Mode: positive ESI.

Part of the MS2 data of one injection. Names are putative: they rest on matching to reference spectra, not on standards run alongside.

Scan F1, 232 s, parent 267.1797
mz 89.0595 intensity 100 annotation C4H9O2+
mz 103.0751 intensity 50 annotation C5H11O2+
mz 117.0907 intensity 76 annotation C6H13O2+
mz 133.0856 intensity 38
mz 147.1012 intensity 35 annotation C7H15O3+
mz 161.0959 intensity 20
mz 189.0904 intensity 19
mz 249.1120 intensity 72
mz 250.1066 intensity 18
mz 267.1757 intensity 21
-> Ion C12H27O6+, likely [M+H]+ of C12H26O6; structure open. Likely class: Organooxygen compounds. (p = 0.98)

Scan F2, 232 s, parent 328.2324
mz 89.0595 intensity 100 annotation C4H9O2+
mz 103.0751 intensity 14 annotation C5H11O2+
mz 133.0855 intensity 45
mz 147.1011 intensity 12 annotation C7H15O3+
mz 177.1114 intensity 17 annotation C8H17O4+
mz 195.1221 intensity 19 annotation C8H19O5+
mz 293.1002 intensity 15
mz 293.1364 intensity 12
mz 311.1104 intensity 12
mz 311.2050 intensity 25 annotation C14H31O7+ loss of NH3
-> Ion C14H34NO7+, likely [M+NH4]+ of C14H30O7; structure open. Likely class: Organooxygen compounds. (p = 0.96).
Ranked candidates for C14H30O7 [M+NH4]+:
  0.10 OCCCOCCOCCOCCOCCOCCCO
  0.05 OCCCOCCCOCCOCCOCCOCCO (in silico)
  0.04 CC(O)COC(C)COCCOCCOCCOCCO (in silico)
  0.81 other

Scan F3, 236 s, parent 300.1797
mz 99.0438 intensity 11 annotation C5H7O2+
mz 145.1008 intensity 27
mz 159.1165 intensity 12
mz 173.1320 intensity 23 annotation C13H17+
mz 201.1268 intensity 23 annotation C14H17O+ loss of CH9NO4
mz 203.1425 intensity 16 annotation C14H19O+ loss of CH7NO4
mz 219.1375 intensity 100 annotation C14H19O2+ loss of CH7NO3
mz 265.1424 intensity 21 annotation C15H21O4+ loss of H2O + NH3
mz 283.1528 intensity 12 annotation C15H23O5+ loss of NH3
mz 300.1813 intensity 10 annotation C15H26NO5+ precursor
-> Composition C15H26NO5+; not identified further. (p = 1.00)

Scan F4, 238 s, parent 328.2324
mz 89.0596 intensity 100 annotation C4H9O2+
mz 103.0751 intensity 82 annotation C5H11O2+
mz 133.0856 intensity 54
mz 147.1013 intensity 56 annotation C7H15O3+
mz 195.1223 intensity 16 annotation C8H19O5+
mz 275.1237 intensity 18
mz 293.0973 intensity 26
mz 293.1335 intensity 25
mz 311.1072 intensity 22
mz 311.2052 intensity 39 annotation C14H31O7+ loss of NH3
-> Ion C14H34NO7+, likely [M+NH4]+ of C14H30O7; structure open. Likely class: Organooxygen compounds. (p = 0.94).
Ranked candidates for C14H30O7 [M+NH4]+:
  0.10 OCCCOCCOCCOCCOCCOCCCO
  0.05 OCCCOCCCOCCOCCOCCOCCO (in silico)
  0.04 CC(O)COC(C)COCCOCCOCCOCCO (in silico)
  0.81 other

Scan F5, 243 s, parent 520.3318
mz 87.0439 intensity 9 annotation C4H7O2+
mz 89.0595 intensity 100 annotation C4H9O2+ (*CCOCCO)
mz 133.0856 intensity 69
mz 177.1117 intensity 20 annotation C8H17O4+ (*CCOCCOCCOCCO)
mz 503.3051 intensity 10 annotation C22H47O12+ loss of NH3
-> undecaethylene glycol, C22H46O12, [M+NH4]+, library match (level 2). SMILES OCCOCCOCCOCCOCCOCCOCCOCCOCCOCCOCCO
